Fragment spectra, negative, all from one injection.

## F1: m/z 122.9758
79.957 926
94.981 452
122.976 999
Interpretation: C2H3O4S-; most likely C2H4O4S as [M-H]-. No structure assigned. Likely class: Organic sulfonic acids and derivatives. Confidence 1.00. Retention 148 s. Energy setting: 77.
Structure candidates for C2H4O4S [M-H]-, most likely first: 0.48 Sulfoacetaldehyde, O=CCS(=O)(=O)O; 0.04 oxirane-2-sulfonic acid, O=S(=O)(O)C1CO1; 0.48 none of these
Peak assignments: 94.981: CH3O3S- (CO lost); 122.976: C2H3O4S- precursor

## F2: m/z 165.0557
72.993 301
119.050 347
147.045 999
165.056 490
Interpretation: Composition C9H9O3-; not identified further. Confidence 1.00. Retention 148 s. Energy setting: 77.
Peak assignments: 72.993: C2HO3- (C7H8 lost); 119.050: C8H7O- (CH2O2 lost); 147.045: C9H7O2- (H2O lost)

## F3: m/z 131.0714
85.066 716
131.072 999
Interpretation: Composition C6H11O3-; not identified further. Confidence 1.00. Retention 148 s. Energy setting: 77.
Peak assignments: 85.066: C5H9O- (CH2O2 lost); 131.072: C6H11O3- precursor

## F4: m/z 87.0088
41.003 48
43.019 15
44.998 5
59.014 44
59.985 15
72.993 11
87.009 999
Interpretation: Composition C3H3O3-; not identified further. Possibly formed in the source. Confidence 1.00. Retention 149 s. Energy setting: 77.
Peak assignments: 41.003: C2HO- (CH2O2 lost); 43.019: C2H3O- (CO2 lost); 44.998: CHO2- (C2H2O lost); 59.014: C2H3O2- (CO lost); 72.993: C2HO3- (CH2 lost); 87.009: C3H3O3- precursor

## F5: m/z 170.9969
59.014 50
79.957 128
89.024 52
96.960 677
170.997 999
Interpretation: Composition C3H7O6S-; not identified further. Likely class: Organic sulfuric acids and derivatives. Confidence 1.00. Retention 149 s. Energy setting: 77.
Peak assignments: 59.014: C2H3O2-; 89.024: C3H5O3- (H2O3S lost); 96.960: HO4S- (C3H6O2 lost); 170.997: C3H7O6S- precursor

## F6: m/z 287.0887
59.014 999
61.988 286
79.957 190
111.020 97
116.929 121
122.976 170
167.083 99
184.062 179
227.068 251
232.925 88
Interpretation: Composition C11H15N2O7-; not identified further. Confidence 0.99. Retention 149 s. Energy setting: 77.
Peak assignments: 59.014: C2H3O2-; 111.020: C4H3N2O2-; 167.083: C8H11N2O2-; 184.062: C8H10NO4-; 227.068: C9H11N2O5- (C2H4O2 lost)

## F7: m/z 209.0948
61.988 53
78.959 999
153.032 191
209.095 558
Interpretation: C8H18O4P-; most likely C8H19O4P as [M-H]-. No structure assigned. Likely class: Organic phosphoric acids and derivatives. Confidence 0.99. Retention 149 s. Energy setting: 77.
Structure candidates for C8H19O4P [M-H]-, most likely first: 0.18 ditert-butyl hydrogen phosphate, CC(C)(C)OP(=O)(O)OC(C)(C)C; 0.18 Di-n-butyl phosphate, CCCCOP(=O)(O)OCCCC; 0.64 none of these
Peak assignments: 78.959: O3P-; 153.032: C4H10O4P- (C4H8 lost); 209.095: C8H18O4P- precursor

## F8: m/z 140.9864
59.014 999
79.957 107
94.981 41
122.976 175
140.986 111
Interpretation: Composition C2H5O5S-; not identified further. Likely class: Organic sulfonic acids and derivatives. Confidence 1.00. Retention 150 s. Energy setting: 77.
Peak assignments: 59.014: C2H3O2- (H2O3S lost); 94.981: CH3O3S- (CH2O2 lost); 122.976: C2H3O4S- (H2O lost); 140.986: C2H5O5S- precursor

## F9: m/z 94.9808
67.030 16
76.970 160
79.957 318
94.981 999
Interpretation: CH3O3S-; most likely CH4O3S as [M-H]-. No structure assigned. Confidence 0.99. Retention 151 s. Energy setting: 77.
Structure candidates for CH4O3S [M-H]-, most likely first: 0.25 Methanesulfonic acid, CS(=O)(=O)O; 0.03 O=[SH](O)=CO; 0.72 none of these
Peak assignments: 76.970: CHO2S- (H2O lost); 94.981: CH3O3S- precursor

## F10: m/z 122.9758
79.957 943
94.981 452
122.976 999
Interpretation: C2H3O4S-; most likely C2H4O4S as [M-H]-. No structure assigned. Likely class: Organic sulfonic acids and derivatives. Confidence 1.00. Retention 153 s. Energy setting: 77.
Structure candidates for C2H4O4S [M-H]-, most likely first: 0.48 Sulfoacetaldehyde, O=CCS(=O)(=O)O; 0.04 oxirane-2-sulfonic acid, O=S(=O)(O)C1CO1; 0.48 none of these
Peak assignments: 94.981: CH3O3S- (CO lost); 122.976: C2H3O4S- precursor

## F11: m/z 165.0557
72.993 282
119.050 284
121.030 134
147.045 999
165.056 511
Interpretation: Composition C9H9O3-; not identified further. Confidence 1.00. Retention 153 s. Energy setting: 77.
Peak assignments: 72.993: C2HO3- (C7H8 lost); 119.050: C8H7O- (CH2O2 lost); 121.030: C7H5O2- (C2H4O lost); 147.045: C9H7O2- (H2O lost)

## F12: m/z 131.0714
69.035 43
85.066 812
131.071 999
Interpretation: Composition C6H11O3-; not identified further. Likely class: Fatty Acyls. Confidence 1.00. Retention 153 s. Energy setting: 77.
Peak assignments: 69.035: C4H5O- (C2H6O2 lost); 85.066: C5H9O- (CH2O2 lost); 131.071: C6H11O3- precursor

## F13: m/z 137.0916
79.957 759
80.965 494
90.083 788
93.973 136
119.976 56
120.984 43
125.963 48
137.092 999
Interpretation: Not annotated. Retention 154 s. Energy setting: 77.

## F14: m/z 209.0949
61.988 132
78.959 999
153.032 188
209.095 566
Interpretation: Composition C8H18O4P-; not identified further. Likely class: Organic phosphoric acids and derivatives. Confidence 1.00. Retention 155 s. Energy setting: 77.
Peak assignments: 78.959: O3P-; 153.032: C4H10O4P- (C4H8 lost); 209.095: C8H18O4P- precursor

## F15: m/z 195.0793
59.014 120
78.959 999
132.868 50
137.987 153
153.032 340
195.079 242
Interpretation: C7H16O4P-; most likely C7H17O4P as [M-H]-. No structure assigned. Likely class: Organic phosphoric acids and derivatives. Confidence 0.98. Retention 155 s. Energy setting: 77.
Structure candidates for C7H17O4P [M-H]-, most likely first: 0.34 2-methylpropyl propan-2-yl hydrogen phosphate, CC(C)COP(=O)(O)OC(C)C; 0.05 butyl propan-2-yl hydrogen phosphate, CCCCOP(=O)(O)OC(C)C; 0.61 none of these
Peak assignments: 78.959: O3P-; 153.032: C4H10O4P- (C3H6 lost); 195.079: C7H16O4P- precursor

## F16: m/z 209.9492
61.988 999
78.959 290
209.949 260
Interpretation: Unknown. Retention 155 s. Energy setting: 77.

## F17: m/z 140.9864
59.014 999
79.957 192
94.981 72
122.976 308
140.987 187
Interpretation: Composition C2H5O5S-; not identified further. Likely class: Organic sulfonic acids and derivatives. Confidence 1.00. Retention 156 s. Energy setting: 77.
Peak assignments: 59.014: C2H3O2- (H2O3S lost); 94.981: CH3O3S- (CH2O2 lost); 122.976: C2H3O4S- (H2O lost); 140.987: C2H5O5S- precursor

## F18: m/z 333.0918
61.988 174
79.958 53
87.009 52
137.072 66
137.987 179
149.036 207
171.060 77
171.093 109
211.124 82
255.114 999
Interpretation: Composition C16H17N2O4S-; not identified further. Confidence 0.99. Retention 156 s. Energy setting: 77.
Peak assignments: 87.009: C3H3O3-; 137.072: C7H9N2O-; 137.987: C2H4NO4S-; 149.036: C7H5N2O2-; 171.060: C7H11N2OS-; 171.093: C11H11N2-; 211.124: C14H15N2-; 255.114: C15H15N2O2- (CH2O2S lost)

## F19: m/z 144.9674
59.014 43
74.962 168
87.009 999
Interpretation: No confident match or formula. Retention 157 s. Energy setting: 77.

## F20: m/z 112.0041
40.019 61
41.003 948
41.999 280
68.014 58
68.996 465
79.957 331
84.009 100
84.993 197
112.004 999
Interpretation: Composition C4H2NO3-; not identified further. Confidence 1.00. Retention 157 s. Energy setting: 77.
Peak assignments: 40.019: C2H2N- (C2O3 lost); 41.003: C2HO- (C2HNO2 lost); 41.999: CNO- (C3H2O2 lost); 68.014: C3H2NO- (CO2 lost); 84.009: C3H2NO2- (CO lost); 84.993: C3HO3- (HCN lost); 112.004: C4H2NO3- precursor

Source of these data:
Organism or sample type: Mus musculus
MS platform: Thermo orbitrap exploris 240
Preparation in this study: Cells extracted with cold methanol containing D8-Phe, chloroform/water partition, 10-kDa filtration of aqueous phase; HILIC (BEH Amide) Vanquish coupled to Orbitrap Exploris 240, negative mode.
Time: 24 h
Material: differentiated brown adipocytes
Treatment: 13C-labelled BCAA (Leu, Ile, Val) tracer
Genotype: control (empty vector)
Run details: Cell
Title: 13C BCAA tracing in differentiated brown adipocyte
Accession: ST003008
